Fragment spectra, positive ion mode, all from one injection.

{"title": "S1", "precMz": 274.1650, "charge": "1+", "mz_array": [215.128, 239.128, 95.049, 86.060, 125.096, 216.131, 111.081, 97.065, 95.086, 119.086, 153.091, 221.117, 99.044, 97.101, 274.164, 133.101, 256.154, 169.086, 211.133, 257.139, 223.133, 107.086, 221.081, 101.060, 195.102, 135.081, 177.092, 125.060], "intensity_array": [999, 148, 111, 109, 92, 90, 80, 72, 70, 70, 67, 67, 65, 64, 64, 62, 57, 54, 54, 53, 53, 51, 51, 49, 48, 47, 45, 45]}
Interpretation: Likely formula C13H20O5 ([M+NH4]+, ion C13H24NO5+). Confidence 0.93. Retention 2.6 min.
Annotated peaks: 95.049 C6H7O+ (loss of C7H17NO4); 95.086 C7H11+ (loss of C6H13NO5); 97.065 C6H9O+ (loss of C7H15NO4); 97.101 C7H13+ (loss of C6H11NO5); 99.044 C5H7O2+ (loss of C8H17NO3); 101.060 C5H9O2+ (loss of C8H15NO3); 107.086 C8H11+ (loss of C5H13NO5); 111.081 C7H11O+ (loss of C6H13NO4); 119.086 C9H11+ (loss of C4H13NO5); 125.060 C7H9O2+ (loss of C6H15NO3); 125.096 C8H13O+ (loss of C5H11NO4); 133.101 C10H13+ (loss of C3H11NO5); 135.081 C9H11O+ (loss of C4H13NO4); 153.091 C9H13O2+ (loss of C4H11NO3); 169.086 C9H13O3+ (loss of C4H11NO2); 177.092 C11H13O2+ (loss of C2H11NO3); 195.102 C11H15O3+ (loss of C2H9NO2); 211.133 C12H19O3+ (loss of CH5NO2); 215.128 C11H19O4+ (loss of C2H5NO); 221.117 C13H17O3+ (loss of 2 H2O + NH3); 239.128 C13H19O4+ (loss of H2O + NH3); 256.154 C13H22NO4+ (loss of H2O); 257.139 C13H21O5+ (loss of NH3); 274.164 C13H24NO5+ precursor

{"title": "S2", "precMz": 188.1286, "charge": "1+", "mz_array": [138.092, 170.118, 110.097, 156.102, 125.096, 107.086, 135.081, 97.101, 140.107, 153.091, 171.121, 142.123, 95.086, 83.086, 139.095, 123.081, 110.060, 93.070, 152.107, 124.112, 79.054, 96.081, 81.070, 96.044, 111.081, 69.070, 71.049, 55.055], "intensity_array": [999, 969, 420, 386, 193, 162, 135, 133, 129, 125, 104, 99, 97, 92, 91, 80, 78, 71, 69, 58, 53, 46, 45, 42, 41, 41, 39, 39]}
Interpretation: Likely formula C9H17NO3 ([M+H]+, ion C9H18NO3+). Confidence 0.96. Retention 2.5 min.
Annotated peaks: 69.070 C5H9+ (loss of C4H9NO3); 79.054 C6H7+ (loss of C3H11NO3); 81.070 C6H9+ (loss of C3H9NO3); 83.086 C6H11+ (loss of C3H7NO3); 93.070 C7H9+ (loss of C2H9NO3); 95.086 C7H11+ (loss of C2H7NO3); 96.044 C5H6NO+ (loss of C4H12O2); 96.081 C6H10N+ (loss of C3H8O3); 97.101 C7H13+ (loss of C2H5NO3); 107.086 C8H11+ (loss of CH7NO3); 110.060 C6H8NO+ (loss of C3H10O2); 110.097 C7H12N+ (loss of C2H6O3); 111.081 C7H11O+ (loss of C2H7NO2); 123.081 C8H11O+ (loss of CH7NO2); 124.112 C8H14N+ (loss of CH2O2 + H2O); 125.096 C8H13O+ (loss of CH5NO2); 135.081 C9H11O+ (loss of 2 H2O + NH3); 138.092 C8H12NO+ (loss of CH6O2); 140.107 C8H14NO+ (loss of CH4O2); 142.123 C8H16NO+ (loss of CH2O2); 152.107 C9H14NO+ (loss of 2 H2O); 153.091 C9H13O2+ (loss of H2O + NH3); 156.102 C8H14NO2+ (loss of CH4O); 170.118 C9H16NO2+ (loss of H2O)

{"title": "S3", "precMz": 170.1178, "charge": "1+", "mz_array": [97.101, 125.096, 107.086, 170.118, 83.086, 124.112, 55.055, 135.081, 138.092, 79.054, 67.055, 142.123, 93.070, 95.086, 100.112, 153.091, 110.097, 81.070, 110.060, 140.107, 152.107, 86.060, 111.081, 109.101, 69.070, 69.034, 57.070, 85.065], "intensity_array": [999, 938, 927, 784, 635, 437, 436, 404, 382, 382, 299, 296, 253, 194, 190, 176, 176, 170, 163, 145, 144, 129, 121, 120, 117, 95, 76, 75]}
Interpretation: The ion is C9H16NO2+. Confidence 1.00. Retention 2.5 min.
Annotated peaks: 55.055 C4H7+ (loss of C5H9NO2); 57.070 C4H9+ (loss of C5H7NO2); 67.055 C5H7+ (loss of C4H9NO2); 69.034 C4H5O+ (loss of C5H11NO); 69.070 C5H9+ (loss of C4H7NO2); 79.054 C6H7+ (loss of C3H9NO2); 81.070 C6H9+ (loss of C3H7NO2); 83.086 C6H11+ (loss of C3H5NO2); 85.065 C5H9O+ (loss of C4H7NO); 86.060 C4H8NO+ (loss of C5H8O); 93.070 C7H9+ (loss of C2H7NO2); 95.086 C7H11+ (loss of C2H5NO2); 97.101 C7H13+ (loss of C2H3NO2); 100.112 C6H14N+ (loss of C3H2O2); 107.086 C8H11+ (loss of CH5NO2); 109.101 C8H13+ (loss of CH3NO2); 110.060 C6H8NO+ (loss of C3H8O); 110.097 C7H12N+ (loss of C2H4O2); 111.081 C7H11O+ (loss of C2H5NO); 124.112 C8H14N+ (loss of CH2O2); 125.096 C8H13O+ (loss of CH3NO); 135.081 C9H11O+ (loss of H2O + NH3); 138.092 C8H12NO+ (loss of CH4O); 140.107 C8H14NO+ (loss of CH2O); 142.123 C8H16NO+ (loss of CO); 152.107 C9H14NO+ (loss of H2O); 153.091 C9H13O2+ (loss of NH3); 170.118 C9H16NO2+ precursor

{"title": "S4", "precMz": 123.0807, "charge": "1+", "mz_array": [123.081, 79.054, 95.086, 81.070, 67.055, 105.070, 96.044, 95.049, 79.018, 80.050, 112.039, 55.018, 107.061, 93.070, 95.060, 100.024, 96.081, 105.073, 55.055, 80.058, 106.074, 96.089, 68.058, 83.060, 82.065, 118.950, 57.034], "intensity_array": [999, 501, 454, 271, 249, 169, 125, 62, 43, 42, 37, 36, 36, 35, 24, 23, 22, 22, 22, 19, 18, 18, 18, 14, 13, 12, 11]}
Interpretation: The ion is C8H11O+. Confidence 1.00. Retention 2.5 min.
Annotated peaks: 55.018 C3H3O+ (loss of C5H8); 55.055 C4H7+ (loss of C4H4O); 67.055 C5H7+ (loss of C3H4O); 79.018 C5H3O+ (loss of C3H8); 79.054 C6H7+ (loss of C2H4O); 81.070 C6H9+ (loss of C2H2O); 93.070 C7H9+ (loss of CH2O); 95.049 C6H7O+ (loss of C2H4); 95.086 C7H11+ (loss of CO); 105.070 C8H9+ (loss of H2O); 123.081 C8H11O+ precursor

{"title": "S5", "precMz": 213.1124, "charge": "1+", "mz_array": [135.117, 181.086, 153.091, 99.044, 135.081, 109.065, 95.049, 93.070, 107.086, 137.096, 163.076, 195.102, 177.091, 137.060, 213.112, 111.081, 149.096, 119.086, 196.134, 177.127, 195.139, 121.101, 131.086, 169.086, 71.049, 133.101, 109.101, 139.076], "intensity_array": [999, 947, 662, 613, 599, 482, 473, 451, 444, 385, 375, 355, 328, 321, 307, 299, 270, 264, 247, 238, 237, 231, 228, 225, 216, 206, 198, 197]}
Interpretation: The ion is C11H17O4+. Confidence 0.99. Retention 2.6 min.
Annotated peaks: 71.049 C4H7O+ (loss of C7H10O3); 93.070 C7H9+ (loss of C4H8O4); 95.049 C6H7O+ (loss of C5H10O3); 99.044 C5H7O2+ (loss of C6H10O2); 107.086 C8H11+ (loss of C3H6O4); 109.065 C7H9O+ (loss of C4H8O3); 109.101 C8H13+ (loss of C3H4O4); 111.081 C7H11O+ (loss of C4H6O3); 119.086 C9H11+ (loss of C2H6O4); 121.101 C9H13+ (loss of C2H4O4); 131.086 C10H11+ (loss of CH6O4); 133.101 C10H13+ (loss of CH4O4); 135.081 C9H11O+ (loss of C2H6O3); 135.117 C10H15+ (loss of CH2O4); 137.060 C8H9O2+ (loss of C3H8O2); 137.096 C9H13O+ (loss of C2H4O3); 139.076 C8H11O2+ (loss of C3H6O2); 149.096 C10H13O+ (loss of CH2O2 + H2O); 153.091 C9H13O2+ (loss of C2H4O2); 163.076 C10H11O2+ (loss of CH6O2); 169.086 C9H13O3+ (loss of C2H4O); 177.091 C11H13O2+ (loss of 2 H2O); 181.086 C10H13O3+ (loss of CH4O); 195.102 C11H15O3+ (loss of H2O); 213.112 C11H17O4+ precursor

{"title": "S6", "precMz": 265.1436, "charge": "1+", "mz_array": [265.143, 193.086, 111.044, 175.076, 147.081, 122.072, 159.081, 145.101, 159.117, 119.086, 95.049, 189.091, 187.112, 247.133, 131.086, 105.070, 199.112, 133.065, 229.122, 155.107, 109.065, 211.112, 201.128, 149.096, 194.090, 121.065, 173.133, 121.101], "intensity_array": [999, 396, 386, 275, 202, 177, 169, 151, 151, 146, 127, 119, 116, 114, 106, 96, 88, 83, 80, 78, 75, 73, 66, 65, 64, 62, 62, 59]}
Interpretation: The ion is C15H21O4+. Confidence 1.00. Retention 2.5 min.
Annotated peaks: 95.049 C6H7O+ (loss of C9H14O3); 105.070 C8H9+ (loss of C7H12O4); 109.065 C7H9O+ (loss of C8H12O3); 111.044 C6H7O2+ (loss of C9H14O2); 119.086 C9H11+ (loss of C6H10O4); 121.065 C8H9O+ (loss of C7H12O3); 121.101 C9H13+ (loss of C6H8O4); 131.086 C10H11+ (loss of C5H10O4); 133.065 C9H9O+ (loss of C6H12O3); 145.101 C11H13+ (loss of C4H8O4); 147.081 C10H11O+ (loss of C5H10O3); 149.096 C10H13O+ (loss of C5H8O3); 155.107 C9H15O2+ (loss of C6H6O2); 159.081 C11H11O+ (loss of C4H10O3); 159.117 C12H15+ (loss of C3H6O4); 173.133 C13H17+ (loss of C2H4O4); 175.076 C11H11O2+ (loss of C4H10O2); 187.112 C13H15O+ (loss of C2H6O3); 189.091 C12H13O2+ (loss of C3H8O2); 193.086 C11H13O3+ (loss of C4H8O); 199.112 C14H15O+ (loss of CH6O3); 201.128 C14H17O+ (loss of CH2O2 + H2O); 211.112 C15H15O+ (loss of 3 H2O); 229.122 C15H17O2+ (loss of 2 H2O); 247.133 C15H19O3+ (loss of H2O); 265.143 C15H21O4+ precursor

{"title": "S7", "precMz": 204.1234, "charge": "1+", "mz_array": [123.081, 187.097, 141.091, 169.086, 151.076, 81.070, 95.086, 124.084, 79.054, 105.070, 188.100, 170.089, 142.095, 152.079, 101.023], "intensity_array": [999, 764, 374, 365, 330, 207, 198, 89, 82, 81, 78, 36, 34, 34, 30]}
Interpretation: The ion is C9H18NO4+. Confidence 1.00. Retention 2.5 min.
Annotated peaks: 79.054 C6H7+ (loss of C3H11NO4); 81.070 C6H9+ (loss of C3H9NO4); 95.086 C7H11+ (loss of C2H7NO4); 105.070 C8H9+ (loss of CH9NO4); 123.081 C8H11O+ (loss of CH7NO3); 141.091 C8H13O2+ (loss of CH5NO2); 151.076 C9H11O2+ (loss of 2 H2O + NH3); 169.086 C9H13O3+ (loss of H2O + NH3); 187.097 C9H15O4+ (loss of NH3)

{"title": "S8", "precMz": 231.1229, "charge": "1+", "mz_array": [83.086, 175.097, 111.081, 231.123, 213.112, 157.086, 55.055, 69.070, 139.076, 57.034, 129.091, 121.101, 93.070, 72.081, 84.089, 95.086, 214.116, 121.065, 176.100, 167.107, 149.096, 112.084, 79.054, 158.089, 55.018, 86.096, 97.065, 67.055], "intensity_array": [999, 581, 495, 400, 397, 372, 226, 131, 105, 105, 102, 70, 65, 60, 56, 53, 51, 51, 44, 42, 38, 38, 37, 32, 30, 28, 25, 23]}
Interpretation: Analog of Suberyl glycine (O=C(O)CCCCCCC(=O)NCC(=O)O); mass difference -0.9952, +CH -N. That gives C11H18O5 ([M+H]+). The formula is firmer than the structure. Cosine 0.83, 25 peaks. Retention 2.6 min.
Annotated peaks: 55.018 C3H3O+ (loss of C8H16O4); 55.055 C4H7+ (loss of C7H12O5); 67.055 C5H7+ (loss of C6H12O5); 69.070 C5H9+ (loss of C6H10O5); 79.054 C6H7+ (loss of C5H12O5); 83.086 C6H11+ (loss of C5H8O5); 93.070 C7H9+ (loss of C4H10O5); 95.086 C7H11+ (loss of C4H8O5); 97.065 C6H9O+ (loss of C5H10O4); 111.081 C7H11O+ (loss of C4H8O4); 121.065 C8H9O+ (loss of C3H10O4); 129.091 C7H13O2+ (loss of C4H6O3); 139.076 C8H11O2+ (loss of C3H8O3); 149.096 C10H13O+ (loss of CH6O4); 157.086 C8H13O3+ (loss of C3H6O2); 167.107 C10H15O2+ (loss of CH2O2 + H2O); 175.097 C8H15O4+ (loss of C3H4O); 213.112 C11H17O4+ (loss of H2O); 231.123 C11H19O5+ precursor

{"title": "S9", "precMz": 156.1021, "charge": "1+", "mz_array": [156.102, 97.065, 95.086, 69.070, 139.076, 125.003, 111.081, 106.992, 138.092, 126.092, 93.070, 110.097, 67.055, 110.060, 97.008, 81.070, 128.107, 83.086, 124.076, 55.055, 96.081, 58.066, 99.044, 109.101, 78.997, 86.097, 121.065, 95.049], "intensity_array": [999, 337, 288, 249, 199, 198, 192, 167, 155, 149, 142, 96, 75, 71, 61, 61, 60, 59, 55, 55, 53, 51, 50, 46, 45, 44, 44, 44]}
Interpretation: The ion is C8H14NO2+. Confidence 1.00. Retention 2.5 min.
Annotated peaks: 55.055 C4H7+ (loss of C4H7NO2); 58.066 C3H8N+ (loss of C5H6O2); 67.055 C5H7+ (loss of C3H7NO2); 69.070 C5H9+ (loss of C3H5NO2); 81.070 C6H9+ (loss of C2H5NO2); 83.086 C6H11+ (loss of C2H3NO2); 86.097 C5H12N+ (loss of C3H2O2); 93.070 C7H9+ (loss of CH5NO2); 95.049 C6H7O+ (loss of C2H7NO); 95.086 C7H11+ (loss of CH3NO2); 96.081 C6H10N+ (loss of C2H4O2); 97.065 C6H9O+ (loss of C2H5NO); 99.044 C5H7O2+ (loss of C3H7N); 110.060 C6H8NO+ (loss of C2H6O); 110.097 C7H12N+ (loss of CH2O2); 111.081 C7H11O+ (loss of CH3NO); 121.065 C8H9O+ (loss of H2O + NH3); 124.076 C7H10NO+ (loss of CH4O); 126.092 C7H12NO+ (loss of CH2O); 128.107 C7H14NO+ (loss of CO); 138.092 C8H12NO+ (loss of H2O); 139.076 C8H11O2+ (loss of NH3); 156.102 C8H14NO2+ precursor

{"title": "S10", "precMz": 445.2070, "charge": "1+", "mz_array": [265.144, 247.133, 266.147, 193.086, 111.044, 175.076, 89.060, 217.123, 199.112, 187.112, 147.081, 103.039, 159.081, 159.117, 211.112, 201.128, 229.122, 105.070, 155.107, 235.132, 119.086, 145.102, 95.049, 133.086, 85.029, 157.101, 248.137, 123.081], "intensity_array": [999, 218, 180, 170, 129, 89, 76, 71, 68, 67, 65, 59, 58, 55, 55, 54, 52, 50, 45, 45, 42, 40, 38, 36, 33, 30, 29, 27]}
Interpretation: Level 2: C21H32O10 | [M+H]+ | CC(C=CC1(O)C2(C)COC1(C)CC(OC1OC(CO)C(O)C(O)C1O)C2)=CC(=O)O Stereochemistry is not determined. Retention 2.5 min.
Annotated peaks: 85.029 C4H5O2+; 95.049 C6H7O+; 105.070 C8H9+; 111.044 C6H7O2+; 119.086 C9H11+; 123.081 C8H11O+; 145.102 C11H13+; 147.081 C10H11O+; 157.101 C12H13+; 159.081 C11H11O+; 159.117 C12H15+; 175.076 C11H11O2+; 187.112 C13H15O+; 193.086 C11H13O3+; 199.112 C14H15O+; 201.128 C14H17O+; 211.112 C15H15O+; 217.123 C14H17O2+; 229.122 C15H17O2+; 247.133 C15H19O3+ (loss of C6H14O7); 265.144 C15H21O4+ (loss of C6H12O6)

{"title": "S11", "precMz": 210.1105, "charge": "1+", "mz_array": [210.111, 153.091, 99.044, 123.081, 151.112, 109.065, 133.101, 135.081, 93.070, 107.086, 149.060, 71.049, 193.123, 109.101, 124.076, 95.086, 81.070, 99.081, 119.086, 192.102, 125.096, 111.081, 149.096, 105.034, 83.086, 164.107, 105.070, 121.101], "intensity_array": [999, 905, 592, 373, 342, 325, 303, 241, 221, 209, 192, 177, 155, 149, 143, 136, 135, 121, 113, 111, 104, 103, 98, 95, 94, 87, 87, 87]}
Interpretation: The ion is C9H17NNaO3+. This ion alone may not settle the call. Confidence 0.95. Retention 2.5 min.
Annotated peaks: 71.049 C4H7O+ (loss of C5H10NNaO2); 81.070 C6H9+ (loss of C3H8NNaO3); 83.086 C6H11+ (loss of C3H6NNaO3); 93.070 C7H9+ (loss of C2H8NNaO3); 95.086 C7H11+ (loss of C2H6NNaO3); 99.044 C5H7O2+ (loss of C4H10NNaO); 99.081 C6H11O+ (loss of C3H6NNaO2); 105.034 C7H5O+ (loss of C2H12NNaO2); 105.070 C8H9+ (loss of CH8NNaO3); 107.086 C8H11+ (loss of CH6NNaO3); 109.065 C7H9O+ (loss of C2H8NNaO2); 109.101 C8H13+ (loss of CH4NNaO3); 111.081 C7H11O+ (loss of C2H6NNaO2); 119.086 C9H11+ (loss of H6NNaO3); 121.101 C9H13+ (loss of H4NNaO3); 123.081 C8H11O+ (loss of CH6NNaO2); 124.076 C7H10NO+ (loss of C2H7NaO2); 125.096 C8H13O+ (loss of CH4NNaO2); 135.081 C9H11O+ (loss of H6NNaO2); 153.091 C9H13O2+ (loss of H4NNaO); 210.111 C9H17NNaO3+ precursor

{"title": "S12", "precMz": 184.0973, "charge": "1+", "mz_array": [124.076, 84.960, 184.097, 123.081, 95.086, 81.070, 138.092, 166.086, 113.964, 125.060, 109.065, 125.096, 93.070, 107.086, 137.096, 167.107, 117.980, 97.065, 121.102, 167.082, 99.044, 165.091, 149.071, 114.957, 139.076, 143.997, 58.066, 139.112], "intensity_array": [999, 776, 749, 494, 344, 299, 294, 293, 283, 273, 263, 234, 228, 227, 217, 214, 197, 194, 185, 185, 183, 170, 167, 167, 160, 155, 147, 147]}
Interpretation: The ion is C9H14NO3+. Confidence 0.99. Retention 2.5 min.
Annotated peaks: 58.066 C3H8N+ (loss of C6H6O3); 81.070 C6H9+ (loss of C3H5NO3); 93.070 C7H9+ (loss of C2H5NO3); 95.086 C7H11+ (loss of C2H3NO3); 97.065 C6H9O+ (loss of C3H5NO2); 99.044 C5H7O2+ (loss of C4H7NO); 107.086 C8H11+ (loss of CH3NO3); 109.065 C7H9O+ (loss of C2H5NO2); 123.081 C8H11O+ (loss of CH3NO2); 124.076 C7H10NO+ (loss of C2H4O2); 125.060 C7H9O2+ (loss of C2H5NO); 125.096 C8H13O+ (loss of CHNO2); 138.092 C8H12NO+ (loss of CH2O2); 139.076 C8H11O2+ (loss of CH3NO); 166.086 C9H12NO2+ (loss of H2O); 184.097 C9H14NO3+ precursor

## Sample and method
Source: Homo sapiens
Mass spectrometer: Q Exactive
Study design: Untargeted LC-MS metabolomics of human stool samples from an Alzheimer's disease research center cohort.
Material: stool
Dataset: U19 Stanford ADRC Samples
